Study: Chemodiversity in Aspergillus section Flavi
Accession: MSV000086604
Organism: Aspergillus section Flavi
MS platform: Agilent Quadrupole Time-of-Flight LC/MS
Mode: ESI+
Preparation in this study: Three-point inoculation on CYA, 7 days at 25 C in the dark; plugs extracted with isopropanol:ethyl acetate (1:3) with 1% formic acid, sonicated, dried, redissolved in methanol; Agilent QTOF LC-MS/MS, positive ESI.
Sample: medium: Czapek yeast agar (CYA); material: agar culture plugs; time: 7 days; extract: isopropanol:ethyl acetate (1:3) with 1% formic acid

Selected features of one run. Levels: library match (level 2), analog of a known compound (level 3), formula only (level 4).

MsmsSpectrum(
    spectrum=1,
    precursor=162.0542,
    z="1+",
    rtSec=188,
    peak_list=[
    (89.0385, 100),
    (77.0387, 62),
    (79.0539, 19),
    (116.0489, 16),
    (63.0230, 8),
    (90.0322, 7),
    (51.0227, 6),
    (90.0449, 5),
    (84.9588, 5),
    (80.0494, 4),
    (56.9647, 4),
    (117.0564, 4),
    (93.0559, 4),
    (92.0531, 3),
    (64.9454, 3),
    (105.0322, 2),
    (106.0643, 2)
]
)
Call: Ion C9H8NO2+, likely [M+H]+ of C9H7NO2; structure open.
Candidates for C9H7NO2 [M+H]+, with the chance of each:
  3,4-dihydroxyquinoline, Oc1cnc2ccccc2c1O 20%
  3-hydroxy-1H-quinolin-2-one, O=c1[nH]c2ccccc2cc1O 8%
  Jineol, Oc1cnc2c(O)cccc2c1 5%
  none of these 67%
Annotated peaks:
  116.0489: C8H6N+
  89.0385: C7H5+
  80.0494: C5H6N+
  79.0539: C6H7+
  77.0387: C6H5+
  63.0230: C5H3+
  51.0227: C4H3+

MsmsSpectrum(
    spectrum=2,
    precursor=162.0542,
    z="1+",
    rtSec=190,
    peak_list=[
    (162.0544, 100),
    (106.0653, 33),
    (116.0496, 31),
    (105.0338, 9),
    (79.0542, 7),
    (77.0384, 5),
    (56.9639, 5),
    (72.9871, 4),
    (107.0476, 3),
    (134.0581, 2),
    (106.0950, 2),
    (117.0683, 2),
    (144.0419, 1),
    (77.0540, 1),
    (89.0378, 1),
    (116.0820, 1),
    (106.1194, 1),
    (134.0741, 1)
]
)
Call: Ion C9H8NO2+, likely [M+H]+ of C9H7NO2; structure open.
Annotated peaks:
  162.0544: precursor
  116.0496: C8H6N+
  106.0653: C7H8N+
  105.0338: C7H5O+
  79.0542: C6H7+
  77.0384: C6H5+

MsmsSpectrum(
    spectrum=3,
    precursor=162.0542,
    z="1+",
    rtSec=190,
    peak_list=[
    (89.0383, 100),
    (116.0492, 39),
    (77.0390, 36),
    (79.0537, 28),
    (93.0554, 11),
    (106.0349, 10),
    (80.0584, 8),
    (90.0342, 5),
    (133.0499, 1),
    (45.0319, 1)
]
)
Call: Ion C9H8NO2+, likely [M+H]+ of C9H7NO2; structure open.
Candidates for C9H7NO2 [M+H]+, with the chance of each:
  3,4-dihydroxyquinoline, Oc1cnc2ccccc2c1O 20%
  3-hydroxy-1H-quinolin-2-one, O=c1[nH]c2ccccc2cc1O 8%
  Jineol, Oc1cnc2c(O)cccc2c1 5%
  none of these 67%
Annotated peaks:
  116.0492: C8H6N+
  90.0342: C6H4N+
  89.0383: C7H5+
  79.0537: C6H7+
  77.0390: C6H5+

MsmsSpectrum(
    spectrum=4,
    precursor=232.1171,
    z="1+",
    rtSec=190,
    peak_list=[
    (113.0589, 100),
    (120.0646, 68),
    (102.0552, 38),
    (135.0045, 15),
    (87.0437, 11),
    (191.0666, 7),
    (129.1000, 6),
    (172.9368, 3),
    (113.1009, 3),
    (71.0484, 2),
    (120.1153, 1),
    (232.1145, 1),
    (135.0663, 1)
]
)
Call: Ion C10H18NO5+, likely [M+H]+ of C10H17NO5; structure open.
Candidates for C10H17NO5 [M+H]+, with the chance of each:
  CC(=CC(=O)N(O)CCCC(=O)O)CCO (in silico) 21%
  none of these 79%
Annotated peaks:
  120.0646: C4H10NO3+
  113.0589: C6H9O2+
  102.0552: C4H8NO2+
  87.0437: C4H7O2+

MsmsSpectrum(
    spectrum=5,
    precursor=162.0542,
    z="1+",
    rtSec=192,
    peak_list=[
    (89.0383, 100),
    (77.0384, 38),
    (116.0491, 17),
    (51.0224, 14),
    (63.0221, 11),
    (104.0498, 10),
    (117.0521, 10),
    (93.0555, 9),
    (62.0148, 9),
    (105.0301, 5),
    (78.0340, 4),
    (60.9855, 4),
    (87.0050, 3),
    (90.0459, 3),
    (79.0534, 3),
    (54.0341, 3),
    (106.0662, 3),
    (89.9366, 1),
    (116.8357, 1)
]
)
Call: Ion C9H8NO2+, likely [M+H]+ of C9H7NO2; structure open.
Candidates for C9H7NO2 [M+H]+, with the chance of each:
  3,4-dihydroxyquinoline, Oc1cnc2ccccc2c1O 20%
  3-hydroxy-1H-quinolin-2-one, O=c1[nH]c2ccccc2cc1O 8%
  Jineol, Oc1cnc2c(O)cccc2c1 5%
  none of these 67%
Annotated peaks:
  116.0491: C8H6N+
  104.0498: C7H6N+
  89.0383: C7H5+
  78.0340: C5H4N+
  77.0384: C6H5+
  63.0221: C5H3+
  51.0224: C4H3+

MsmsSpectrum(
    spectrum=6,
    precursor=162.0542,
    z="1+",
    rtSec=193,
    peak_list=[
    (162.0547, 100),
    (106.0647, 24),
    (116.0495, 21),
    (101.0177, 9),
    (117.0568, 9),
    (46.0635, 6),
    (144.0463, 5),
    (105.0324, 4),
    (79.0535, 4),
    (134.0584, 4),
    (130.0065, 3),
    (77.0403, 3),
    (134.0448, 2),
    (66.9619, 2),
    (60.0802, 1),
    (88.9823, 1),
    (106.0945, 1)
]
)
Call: Ion C9H8NO2+, likely [M+H]+ of C9H7NO2; structure open.
Candidates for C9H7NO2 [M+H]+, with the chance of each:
  Quinoline-4,8-diol, Oc1ccnc2c(O)cccc12 9%
  1,4-dihydroquinoline-2,3-dione, O=C1Cc2ccccc2NC1=O 4%
  2-(2-isocyanoethenyl)benzene-1,4-diol, [C-]#[N+]C=Cc1cc(O)ccc1O 3%
  none of these 84%
Annotated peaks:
  162.0547: precursor
  117.0568: C8H7N+•
  116.0495: C8H6N+
  106.0647: C7H8N+
  105.0324: C7H5O+
  79.0535: C6H7+

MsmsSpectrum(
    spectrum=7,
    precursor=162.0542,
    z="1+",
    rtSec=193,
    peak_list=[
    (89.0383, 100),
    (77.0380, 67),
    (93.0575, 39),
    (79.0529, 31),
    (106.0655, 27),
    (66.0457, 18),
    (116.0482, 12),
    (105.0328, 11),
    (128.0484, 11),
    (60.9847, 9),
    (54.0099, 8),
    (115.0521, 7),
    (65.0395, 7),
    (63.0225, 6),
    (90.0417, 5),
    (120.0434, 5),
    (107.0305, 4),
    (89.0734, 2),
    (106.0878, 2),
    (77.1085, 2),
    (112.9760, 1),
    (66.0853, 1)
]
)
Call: The ion is C9H8NO2+.
Annotated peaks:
  120.0434: C7H6NO+
  116.0482: C8H6N+
  106.0655: C7H8N+
  105.0328: C7H5O+
  93.0575: C6H7N+•
  89.0383: C7H5+
  77.0380: C6H5+
  63.0225: C5H3+

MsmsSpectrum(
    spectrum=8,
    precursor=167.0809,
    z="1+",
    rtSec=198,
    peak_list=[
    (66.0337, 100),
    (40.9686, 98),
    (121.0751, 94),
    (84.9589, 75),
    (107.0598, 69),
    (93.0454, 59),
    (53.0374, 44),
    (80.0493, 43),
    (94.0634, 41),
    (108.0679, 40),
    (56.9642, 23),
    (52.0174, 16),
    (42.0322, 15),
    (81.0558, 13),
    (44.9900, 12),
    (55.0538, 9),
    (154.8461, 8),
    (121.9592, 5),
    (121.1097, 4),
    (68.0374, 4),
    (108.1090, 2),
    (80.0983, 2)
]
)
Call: The ion is C8H11N2O2+.
Annotated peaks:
  121.0751: C7H9N2+
  108.0679: C6H8N2+•
  107.0598: C6H7N2+
  93.0454: C5H5N2+
  80.0493: C5H6N+
  66.0337: C4H4N+
  55.0538: C4H7+
  52.0174: C3H2N+

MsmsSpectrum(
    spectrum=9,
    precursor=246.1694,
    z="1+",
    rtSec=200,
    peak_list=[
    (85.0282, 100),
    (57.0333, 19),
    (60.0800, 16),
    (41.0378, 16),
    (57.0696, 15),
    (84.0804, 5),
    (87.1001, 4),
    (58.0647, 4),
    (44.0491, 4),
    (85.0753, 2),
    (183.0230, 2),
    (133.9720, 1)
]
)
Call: The ion is C12H24NO4+. Class: Fatty Acyls.
Annotated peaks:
  85.0282: C4H5O2+
  84.0804: C5H10N+
  60.0800: C3H10N+
  57.0696: C4H9+
  57.0333: C3H5O+
  41.0378: C3H5+

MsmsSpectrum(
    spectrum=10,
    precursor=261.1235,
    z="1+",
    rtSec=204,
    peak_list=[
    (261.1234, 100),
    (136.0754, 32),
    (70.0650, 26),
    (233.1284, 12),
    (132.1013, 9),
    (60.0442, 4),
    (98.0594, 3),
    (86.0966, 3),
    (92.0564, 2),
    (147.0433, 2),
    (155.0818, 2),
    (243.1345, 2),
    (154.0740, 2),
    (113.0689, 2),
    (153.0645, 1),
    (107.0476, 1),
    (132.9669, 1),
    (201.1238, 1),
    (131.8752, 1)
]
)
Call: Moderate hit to cyclo(tyrosyl-prolyl), C1(=O)C(Cc2ccc(O)cc2)N=C(O)C2CCCN12; C14H16N2O3 as [M+H]+. The formula is firmer than the structure.
Annotated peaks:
  261.1234: precursor
  233.1284: C13H17N2O2+
  155.0818: C7H11N2O2+
  147.0433: C9H7O2+
  136.0754: C8H10NO+
  98.0594: C5H8NO+
  70.0650: C4H8N+

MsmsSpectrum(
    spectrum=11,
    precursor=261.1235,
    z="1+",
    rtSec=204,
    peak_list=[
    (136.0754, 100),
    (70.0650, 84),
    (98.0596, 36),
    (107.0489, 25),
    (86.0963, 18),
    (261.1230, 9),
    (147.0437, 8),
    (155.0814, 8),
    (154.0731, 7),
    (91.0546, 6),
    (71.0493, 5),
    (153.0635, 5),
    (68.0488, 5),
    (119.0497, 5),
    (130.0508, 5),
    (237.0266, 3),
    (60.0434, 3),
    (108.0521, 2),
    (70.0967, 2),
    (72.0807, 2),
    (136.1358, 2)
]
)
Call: Neutral formula C14H16N2O3 ([M+H]+); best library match cyclo(tyrosyl-prolyl), SMILES O=C1C(Cc2ccc(O)cc2)N=C(O)C2CCCN12.
Annotated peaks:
  261.1230: precursor
  155.0814: C7H11N2O2+ from *C1N=C(O)C2CCCN2C1=O
  147.0437: C9H7O2+
  136.0754: C8H10NO+ tyrosine immonium
  119.0497: C8H7O+
  107.0489: C7H7O+ hydroxybenzyl
  98.0596: C5H8NO+
  70.0650: C4H8N+ pyrrolinium (proline/pyrrolidine immonium)

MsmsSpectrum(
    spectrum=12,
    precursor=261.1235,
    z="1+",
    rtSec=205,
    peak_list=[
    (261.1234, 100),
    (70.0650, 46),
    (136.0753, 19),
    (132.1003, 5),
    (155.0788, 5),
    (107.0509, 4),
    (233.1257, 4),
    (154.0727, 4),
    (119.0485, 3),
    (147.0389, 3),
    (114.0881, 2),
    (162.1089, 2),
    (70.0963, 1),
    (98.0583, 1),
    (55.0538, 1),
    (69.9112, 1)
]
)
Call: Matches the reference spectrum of cyclo(tyrosyl-prolyl). Formula C14H16N2O3, ion [M+H]+, structure O=C1C(Cc2ccc(O)cc2)N=C(O)C2CCCN12. Isomers are not excluded.
Annotated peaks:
  261.1234: precursor
  136.0753: C8H10NO+ tyrosine immonium
  119.0485: C8H7O+
  70.0650: C4H8N+ pyrrolinium (proline/pyrrolidine immonium)

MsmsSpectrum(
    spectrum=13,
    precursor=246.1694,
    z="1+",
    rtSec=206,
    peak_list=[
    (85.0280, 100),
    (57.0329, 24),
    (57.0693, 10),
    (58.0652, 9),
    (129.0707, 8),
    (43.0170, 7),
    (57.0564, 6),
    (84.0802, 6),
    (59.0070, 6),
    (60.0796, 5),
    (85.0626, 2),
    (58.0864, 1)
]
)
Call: The ion is C12H24NO4+. Class: Fatty Acyls.
Annotated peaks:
  85.0280: C4H5O2+
  84.0802: C5H10N+
  58.0652: C3H8N+
  57.0693: C4H9+
  57.0329: C3H5O+
  43.0170: C2H3O+

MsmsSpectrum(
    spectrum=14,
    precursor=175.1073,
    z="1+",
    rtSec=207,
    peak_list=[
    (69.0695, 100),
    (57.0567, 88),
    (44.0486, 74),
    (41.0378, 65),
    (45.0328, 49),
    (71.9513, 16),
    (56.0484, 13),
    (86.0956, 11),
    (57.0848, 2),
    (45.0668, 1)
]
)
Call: Ion C7H15N2O3+, likely [M+H]+ of C7H14N2O3; structure open.
Candidates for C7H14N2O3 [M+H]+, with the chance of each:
  2-(carbamoylamino)-3-methylpentanoic acid, CCC(C)C(NC(N)=O)C(=O)O 43%
  carbamoyl (2S,3S)-2-amino-3-methylpentanoate, CCC(C)C(N)C(=O)OC(N)=O 5%
  none of these 52%
Annotated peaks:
  86.0956: C5H12N+
  69.0695: C5H9+
  56.0484: C3H6N+
  45.0328: C2H5O+
  44.0486: C2H6N+
  41.0378: C3H5+

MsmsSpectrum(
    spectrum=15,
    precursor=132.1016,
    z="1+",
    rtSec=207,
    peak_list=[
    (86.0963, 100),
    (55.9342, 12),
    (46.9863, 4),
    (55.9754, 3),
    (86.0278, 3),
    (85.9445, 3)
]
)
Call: The ion is C6H14NO2+. Class: Carboxylic acids and derivatives. Possibly formed in the source.
Annotated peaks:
  86.0963: C5H12N+

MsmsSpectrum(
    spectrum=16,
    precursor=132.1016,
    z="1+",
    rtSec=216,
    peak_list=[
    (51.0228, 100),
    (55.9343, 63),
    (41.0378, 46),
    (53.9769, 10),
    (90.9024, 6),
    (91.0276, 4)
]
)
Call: The ion is C6H14NO2+.
Annotated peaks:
  51.0228: C4H3+
  41.0378: C3H5+

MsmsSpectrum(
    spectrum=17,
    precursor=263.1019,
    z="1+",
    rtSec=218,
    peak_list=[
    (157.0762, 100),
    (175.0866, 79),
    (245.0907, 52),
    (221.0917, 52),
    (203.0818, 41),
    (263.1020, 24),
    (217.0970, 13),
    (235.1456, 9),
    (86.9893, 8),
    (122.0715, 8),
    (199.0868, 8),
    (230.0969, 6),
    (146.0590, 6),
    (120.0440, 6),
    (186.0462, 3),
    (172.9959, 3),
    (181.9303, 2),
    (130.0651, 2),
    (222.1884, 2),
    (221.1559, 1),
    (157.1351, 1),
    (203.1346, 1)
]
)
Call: Ion C13H15N2O4+, likely [M+H]+ of C13H14N2O4; structure open.
Candidates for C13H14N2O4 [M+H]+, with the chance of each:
  CC(=O)N1C(C(=O)O)CC2(O)c3ccccc3NC12 40%
  2-acetamido-3-(2-oxo-1,3-dihydroindol-3-yl)propanoic acid, CC(=O)NC(CC1C(=O)Nc2ccccc21)C(=O)O 16%
  none of these 44%
Annotated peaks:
  263.1020: precursor
  245.0907: C13H13N2O3+
  221.0917: C11H13N2O3+
  217.0970: C12H13N2O2+
  203.0818: C11H11N2O2+
  199.0868: C12H11N2O+
  175.0866: C10H11N2O+
  157.0762: C10H9N2+
  146.0590: C9H8NO+
  120.0440: C7H6NO+

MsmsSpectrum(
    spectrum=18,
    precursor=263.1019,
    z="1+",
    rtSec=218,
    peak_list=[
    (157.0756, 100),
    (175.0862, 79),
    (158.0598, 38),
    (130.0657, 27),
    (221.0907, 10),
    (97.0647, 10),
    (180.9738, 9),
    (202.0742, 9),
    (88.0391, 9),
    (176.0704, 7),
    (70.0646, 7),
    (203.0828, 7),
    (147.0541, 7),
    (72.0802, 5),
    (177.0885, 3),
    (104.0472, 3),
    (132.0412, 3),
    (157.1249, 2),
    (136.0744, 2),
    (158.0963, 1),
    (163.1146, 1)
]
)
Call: Ion C13H15N2O4+, likely [M+H]+ of C13H14N2O4; structure open.
Candidates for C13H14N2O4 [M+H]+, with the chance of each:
  CC(=O)N1C(C(=O)O)CC2(O)c3ccccc3NC12 40%
  2-acetamido-3-(2-oxo-1,3-dihydroindol-3-yl)propanoic acid, CC(=O)NC(CC1C(=O)Nc2ccccc21)C(=O)O 16%
  none of these 44%
Annotated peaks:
  221.0907: C11H13N2O3+
  176.0704: C10H10NO2+
  175.0862: C10H11N2O+
  158.0598: C10H8NO+
  157.0756: C10H9N2+
  147.0541: C8H7N2O+
  130.0657: C9H8N+
  97.0647: C6H9O+
  88.0391: C3H6NO2+
  72.0802: C4H10N+
  70.0646: C4H8N+

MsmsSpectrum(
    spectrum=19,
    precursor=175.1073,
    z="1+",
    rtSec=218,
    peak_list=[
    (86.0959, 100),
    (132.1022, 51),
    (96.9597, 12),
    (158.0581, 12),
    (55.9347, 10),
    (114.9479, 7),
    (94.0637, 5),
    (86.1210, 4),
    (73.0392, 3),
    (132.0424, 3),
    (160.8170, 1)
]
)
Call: Ion C7H15N2O3+, likely [M+H]+ of C7H14N2O3; structure open. Class: Carboxylic acids and derivatives.
Candidates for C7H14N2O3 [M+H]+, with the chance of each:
  CC(C)CC(NC(N)=O)C(=O)O 11%
  2-(carbamoylamino)-3-methylpentanoic acid, CCC(C)C(NC(N)=O)C(=O)O 7%
  none of these 82%
Annotated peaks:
  132.1022: C6H14NO2+
  86.0959: C5H12N+

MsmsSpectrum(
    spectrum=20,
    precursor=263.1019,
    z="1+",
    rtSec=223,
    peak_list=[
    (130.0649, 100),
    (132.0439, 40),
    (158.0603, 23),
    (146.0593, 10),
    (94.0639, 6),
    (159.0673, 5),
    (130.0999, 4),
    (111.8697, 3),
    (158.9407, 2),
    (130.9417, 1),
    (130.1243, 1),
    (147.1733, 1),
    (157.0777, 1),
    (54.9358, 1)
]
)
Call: Ion C13H15N2O4+, likely [M+H]+ of C13H14N2O4; structure open.
Annotated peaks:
  158.0603: C10H8NO+
  146.0593: C9H8NO+
  132.0439: C8H6NO+
  130.0649: C9H8N+
  94.0639: C6H8N+

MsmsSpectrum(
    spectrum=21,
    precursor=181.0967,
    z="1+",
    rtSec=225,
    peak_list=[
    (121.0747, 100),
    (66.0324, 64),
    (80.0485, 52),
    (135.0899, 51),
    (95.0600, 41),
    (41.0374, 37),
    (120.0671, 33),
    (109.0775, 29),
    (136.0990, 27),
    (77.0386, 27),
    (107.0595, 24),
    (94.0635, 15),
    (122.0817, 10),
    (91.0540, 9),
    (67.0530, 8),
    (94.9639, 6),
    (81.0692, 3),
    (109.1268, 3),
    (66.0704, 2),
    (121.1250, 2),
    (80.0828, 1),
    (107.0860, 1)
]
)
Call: The ion is C9H13N2O2+.
Annotated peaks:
  136.0990: C8H12N2+•
  121.0747: C7H9N2+
  120.0671: C7H8N2+•
  107.0595: C6H7N2+
  95.0600: C5H7N2+
  91.0540: C7H7+
  80.0485: C5H6N+
  77.0386: C6H5+

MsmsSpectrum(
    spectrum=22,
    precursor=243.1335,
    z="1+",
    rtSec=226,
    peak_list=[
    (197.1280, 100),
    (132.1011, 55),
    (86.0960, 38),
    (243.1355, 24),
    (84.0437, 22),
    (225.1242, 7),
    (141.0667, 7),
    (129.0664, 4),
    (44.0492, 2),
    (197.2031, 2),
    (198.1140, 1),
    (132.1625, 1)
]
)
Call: Ion C11H19N2O4+, likely [M+H]+ of C11H18N2O4; structure open. Class: Carboxylic acids and derivatives.
Candidates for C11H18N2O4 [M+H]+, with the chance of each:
  3-(5-butan-2-yl-3,6-dioxopiperazin-2-yl)propanoic acid, CCC(C)C1NC(=O)C(CCC(=O)O)NC1=O 7%
  PyroglutamylIsoleucine, CCC(C)C(NC(=O)C1CCC(=O)N1)C(=O)O 6%
  Pyroglutamylleucine, CC(C)CC(NC(=O)C1CCC(=O)N1)C(=O)O 5%
  none of these 82%
Annotated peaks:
  243.1355: precursor
  197.1280: C10H17N2O2+
  132.1011: C6H14NO2+
  129.0664: C5H9N2O2+
  86.0960: C5H12N+
  84.0437: C4H6NO+

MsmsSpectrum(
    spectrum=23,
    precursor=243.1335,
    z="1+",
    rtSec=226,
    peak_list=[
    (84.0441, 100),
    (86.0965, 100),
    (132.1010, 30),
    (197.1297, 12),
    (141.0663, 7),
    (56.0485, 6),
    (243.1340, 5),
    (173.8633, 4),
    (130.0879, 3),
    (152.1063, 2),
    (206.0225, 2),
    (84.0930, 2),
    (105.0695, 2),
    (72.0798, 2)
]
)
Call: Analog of Pyroglutamylvaline (CC(C)C(NC(=O)C1CCC(=O)N1)C(=O)O); mass difference +14.0157, +CH2. Formula C11H18N2O4, [M+H]+. Most simply one more CH2 (methylated form or homolog), position undetermined. The link is tentative.
Annotated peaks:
  243.1340: precursor
  152.1063: C9H14NO+
  132.1010: C6H14NO2+
  86.0965: C5H12N+
  84.0441: C4H6NO+
  72.0798: C4H10N+
  56.0485: C3H6N+

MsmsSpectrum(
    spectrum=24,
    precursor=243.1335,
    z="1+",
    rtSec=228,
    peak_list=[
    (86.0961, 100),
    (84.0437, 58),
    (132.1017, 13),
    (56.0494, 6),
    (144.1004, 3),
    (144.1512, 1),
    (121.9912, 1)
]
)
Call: The ion is C11H19N2O4+.
Annotated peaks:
  132.1017: C6H14NO2+
  86.0961: C5H12N+
  84.0437: C4H6NO+
  56.0494: C3H6N+

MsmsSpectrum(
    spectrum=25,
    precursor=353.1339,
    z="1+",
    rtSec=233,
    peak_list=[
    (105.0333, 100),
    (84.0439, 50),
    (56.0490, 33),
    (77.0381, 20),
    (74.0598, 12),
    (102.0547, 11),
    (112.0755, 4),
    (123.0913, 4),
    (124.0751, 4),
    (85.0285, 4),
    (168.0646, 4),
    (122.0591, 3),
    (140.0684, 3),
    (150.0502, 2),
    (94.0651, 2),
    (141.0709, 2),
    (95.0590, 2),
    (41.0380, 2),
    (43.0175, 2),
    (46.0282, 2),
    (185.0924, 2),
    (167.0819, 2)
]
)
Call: Ion C16H21N2O7+, likely [M+H]+ of C16H20N2O7; structure open.
Candidates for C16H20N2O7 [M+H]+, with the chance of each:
  CC(OC(=O)c1ccccc1)C(NC(=O)CCC(N)C(=O)O)C(=O)O (in silico) 7%
  CC(O)C(NC(=O)CCC(NC(=O)c1ccccc1)C(=O)O)C(=O)O (in silico) 3%
  none of these 90%
Annotated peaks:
  123.0913: C7H11N2+
  112.0755: C6H10NO+
  105.0333: C7H5O+
  102.0547: C4H8NO2+
  84.0439: C4H6NO+
  77.0381: C6H5+
  74.0598: C3H8NO+
  56.0490: C3H6N+
